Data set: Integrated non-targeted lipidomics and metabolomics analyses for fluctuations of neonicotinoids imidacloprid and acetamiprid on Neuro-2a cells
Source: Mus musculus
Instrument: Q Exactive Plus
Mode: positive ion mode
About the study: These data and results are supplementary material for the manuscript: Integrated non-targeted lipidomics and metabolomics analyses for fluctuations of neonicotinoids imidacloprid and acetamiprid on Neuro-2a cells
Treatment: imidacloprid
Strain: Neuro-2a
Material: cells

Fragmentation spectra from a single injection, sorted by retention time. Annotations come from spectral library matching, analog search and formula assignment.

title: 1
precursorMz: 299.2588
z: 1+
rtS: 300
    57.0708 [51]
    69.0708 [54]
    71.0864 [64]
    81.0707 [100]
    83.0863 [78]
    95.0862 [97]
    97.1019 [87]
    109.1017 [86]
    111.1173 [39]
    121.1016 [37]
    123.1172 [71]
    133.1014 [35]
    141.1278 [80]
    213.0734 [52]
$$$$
The ion is C18H35O3+.
Peaks: 141.1278 C9H17O+ | 133.1014 C10H13+ | 123.1172 C9H15+ | 121.1016 C9H13+ | 111.1173 C8H15+ | 109.1017 C8H13+ | 97.1019 C7H13+ | 95.0862 C7H11+ | 83.0863 C6H11+ | 81.0707 C6H9+ | 71.0864 C5H11+ | 69.0708 C5H9+ | 57.0708 C4H9+

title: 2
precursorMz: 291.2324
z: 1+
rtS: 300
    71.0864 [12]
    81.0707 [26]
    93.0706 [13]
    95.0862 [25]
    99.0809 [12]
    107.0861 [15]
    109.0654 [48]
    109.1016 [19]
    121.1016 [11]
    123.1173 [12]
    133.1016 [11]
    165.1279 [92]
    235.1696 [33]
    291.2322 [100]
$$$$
The ion is C19H31O2+.
Peaks: 291.2322 C19H31O2+ precursor | 235.1696 C15H23O2+ | 165.1279 C11H17O+ | 133.1016 C10H13+ | 123.1173 C9H15+ | 121.1016 C9H13+ | 109.1016 C8H13+ | 109.0654 C7H9O+ | 107.0861 C8H11+ | 99.0809 C6H11O+ | 95.0862 C7H11+ | 93.0706 C7H9+ | 81.0707 C6H9+ | 71.0864 C5H11+

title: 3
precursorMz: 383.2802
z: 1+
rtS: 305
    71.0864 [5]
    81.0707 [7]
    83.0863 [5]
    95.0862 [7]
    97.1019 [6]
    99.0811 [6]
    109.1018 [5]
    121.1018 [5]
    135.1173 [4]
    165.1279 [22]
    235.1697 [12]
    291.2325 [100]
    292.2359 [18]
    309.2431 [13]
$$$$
Ion C22H39O5+, likely [M+H]+ of C22H38O5; structure open. Likely class: Fatty Acyls.
Peaks: 309.2431 C19H33O3+ | 291.2325 C19H31O2+ | 235.1697 C15H23O2+ | 165.1279 C11H17O+ | 135.1173 C10H15+ | 121.1018 C9H13+ | 109.1018 C8H13+ | 99.0811 C6H11O+ | 97.1019 C7H13+ | 95.0862 C7H11+ | 83.0863 C6H11+ | 81.0707 C6H9+ | 71.0864 C5H11+
Candidates for C22H38O5 [M+H]+, with the chance of each: 0.08 CCCCCc1cc(C)c(CCCCCCCCC(=O)OCC(O)CO)o1 (in silico) | 0.04 CCCCc1oc(CCCCCCCCC(=O)OCC(O)CO)c(C)c1C (in silico) | 0.88 none of these

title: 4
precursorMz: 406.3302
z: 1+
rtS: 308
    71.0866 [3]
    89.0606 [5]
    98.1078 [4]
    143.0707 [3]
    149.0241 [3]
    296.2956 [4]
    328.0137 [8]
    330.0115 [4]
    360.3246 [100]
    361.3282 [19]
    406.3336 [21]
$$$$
The ion is C23H45NNaO3+. Another ion of the same compound would help confirm this.
Peaks: 406.3336 C23H45NNaO3+ precursor | 360.3246 C22H43NNaO+ | 296.2956 C19H38NO+

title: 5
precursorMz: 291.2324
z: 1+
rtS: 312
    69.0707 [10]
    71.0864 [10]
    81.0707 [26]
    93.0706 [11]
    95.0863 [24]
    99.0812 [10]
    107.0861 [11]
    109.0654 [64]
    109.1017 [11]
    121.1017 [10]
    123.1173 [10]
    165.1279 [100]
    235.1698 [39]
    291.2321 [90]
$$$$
The ion is C19H31O2+.
Peaks: 291.2321 C19H31O2+ precursor | 235.1698 C15H23O2+ | 165.1279 C11H17O+ | 123.1173 C9H15+ | 121.1017 C9H13+ | 109.1017 C8H13+ | 109.0654 C7H9O+ | 107.0861 C8H11+ | 99.0812 C6H11O+ | 95.0863 C7H11+ | 93.0706 C7H9+ | 81.0707 C6H9+ | 71.0864 C5H11+ | 69.0707 C5H9+

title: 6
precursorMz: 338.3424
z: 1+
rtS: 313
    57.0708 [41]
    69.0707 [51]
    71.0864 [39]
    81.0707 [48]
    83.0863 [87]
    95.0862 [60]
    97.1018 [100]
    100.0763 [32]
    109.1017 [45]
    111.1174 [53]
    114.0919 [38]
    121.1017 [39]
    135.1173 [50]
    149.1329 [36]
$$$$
Lipid FA 22:1 amide (C22H43NO, [M+H]+), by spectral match.
Peaks: 149.1329 C11H17+ | 135.1173 C10H15+ | 121.1017 C9H13+ | 114.0919 C6H12NO+ | 111.1174 C8H15+ | 109.1017 C8H13+ | 100.0763 C5H10NO+ | 97.1018 C7H13+ | 95.0862 C7H11+ | 83.0863 C6H11+ | 81.0707 C6H9+ | 71.0864 C5H11+ | 69.0707 C5H9+ | 57.0708 C4H9+

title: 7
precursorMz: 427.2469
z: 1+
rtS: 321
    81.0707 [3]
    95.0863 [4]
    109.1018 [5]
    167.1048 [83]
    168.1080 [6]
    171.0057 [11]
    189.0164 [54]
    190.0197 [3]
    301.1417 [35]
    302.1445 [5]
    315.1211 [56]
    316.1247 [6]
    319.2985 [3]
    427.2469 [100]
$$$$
Ion C24H36NaO5+, likely [M+Na]+ of C24H36O5; structure open.
Peaks: 427.2469 C24H36NaO5+ precursor | 315.1211 C16H20NaO5+ | 301.1417 C16H22NaO4+ | 189.0164 C8H6NaO4+ | 167.1048 C8H16NaO2+ | 109.1018 C8H13+ | 95.0863 C7H11+
Candidates for C24H36O5 [M+Na]+, with the chance of each: 0.08 CCCCC(CC)COC(=O)c1ccccc1C(=O)OCC(CC)CCC(C)=O (in silico) | 0.05 2-O-octanoyl 1-O-octyl benzene-1,2-dicarboxylate, CCCCCCCCOC(=O)c1ccccc1C(=O)OC(=O)CCCCCCC | 0.87 none of these

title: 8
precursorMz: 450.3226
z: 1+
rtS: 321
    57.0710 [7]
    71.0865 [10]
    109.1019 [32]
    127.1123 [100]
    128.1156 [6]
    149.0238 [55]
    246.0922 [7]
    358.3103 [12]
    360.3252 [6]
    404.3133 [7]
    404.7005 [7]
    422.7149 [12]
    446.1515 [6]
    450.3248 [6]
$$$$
Tentative composition C26H44NO5+.
Peaks: 450.3248 C26H44NO5+ precursor | 149.0238 C8H5O3+ | 127.1123 C8H15O+ | 109.1019 C8H13+ | 71.0865 C5H11+ | 57.0710 C4H9+

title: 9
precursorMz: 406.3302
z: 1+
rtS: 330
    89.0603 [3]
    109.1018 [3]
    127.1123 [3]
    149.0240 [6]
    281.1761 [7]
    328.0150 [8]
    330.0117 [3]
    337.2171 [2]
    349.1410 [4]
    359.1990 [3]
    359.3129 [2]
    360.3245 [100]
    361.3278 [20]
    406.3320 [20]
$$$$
The ion is C23H45NNaO3+. Another ion of the same compound would help confirm this.
Peaks: 406.3320 C23H45NNaO3+ precursor | 360.3245 C22H43NNaO+

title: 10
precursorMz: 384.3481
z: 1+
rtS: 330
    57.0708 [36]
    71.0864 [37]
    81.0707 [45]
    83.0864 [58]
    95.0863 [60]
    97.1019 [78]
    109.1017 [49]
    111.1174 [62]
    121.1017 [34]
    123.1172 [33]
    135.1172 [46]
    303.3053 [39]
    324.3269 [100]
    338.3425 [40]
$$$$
Ion C23H46NO3+, likely [M+H]+ of C23H45NO3; structure open.
Peaks: 338.3425 C22H44NO+ | 324.3269 C21H42NO+ | 303.3053 C22H39+ | 135.1172 C10H15+ | 123.1172 C9H15+ | 121.1017 C9H13+ | 111.1174 C8H15+ | 109.1017 C8H13+ | 97.1019 C7H13+ | 95.0863 C7H11+ | 83.0864 C6H11+ | 81.0707 C6H9+ | 71.0864 C5H11+ | 57.0708 C4H9+

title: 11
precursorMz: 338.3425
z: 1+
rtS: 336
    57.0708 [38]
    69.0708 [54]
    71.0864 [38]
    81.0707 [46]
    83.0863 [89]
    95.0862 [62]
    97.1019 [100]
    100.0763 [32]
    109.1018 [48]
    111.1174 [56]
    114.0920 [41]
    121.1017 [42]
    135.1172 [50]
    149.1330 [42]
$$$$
The ion is C22H44NO+. Likely class: Fatty Acyls.
Peaks: 149.1330 C11H17+ | 135.1172 C10H15+ | 121.1017 C9H13+ | 114.0920 C6H12NO+ | 111.1174 C8H15+ | 109.1018 C8H13+ | 100.0763 C5H10NO+ | 97.1019 C7H13+ | 95.0862 C7H11+ | 83.0863 C6H11+ | 81.0707 C6H9+ | 71.0864 C5H11+ | 69.0708 C5H9+ | 57.0708 C4H9+

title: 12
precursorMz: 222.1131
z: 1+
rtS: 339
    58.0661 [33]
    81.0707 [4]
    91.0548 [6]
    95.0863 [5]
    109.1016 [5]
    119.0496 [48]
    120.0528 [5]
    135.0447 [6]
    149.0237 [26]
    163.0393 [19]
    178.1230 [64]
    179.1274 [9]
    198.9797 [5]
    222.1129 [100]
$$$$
The ion is C12H16NO3+.
Peaks: 222.1129 C12H16NO3+ precursor | 178.1230 C11H16NO+ | 163.0393 C9H7O3+ | 149.0237 C8H5O3+ | 135.0447 C8H7O2+ | 119.0496 C8H7O+ | 109.1016 C8H13+ | 95.0863 C7H11+ | 91.0548 C7H7+ | 81.0707 C6H9+ | 58.0661 C3H8N+
Candidates for C12H16NO3 [M]+, with the chance of each: 0.09 C[N+](C)(C)CC(=O)c1ccc(C(=O)O)cc1 (in silico) | 0.07 C[N+](C)(C)C(C(=O)O)C(=O)c1ccccc1 (in silico) | 0.84 none of these
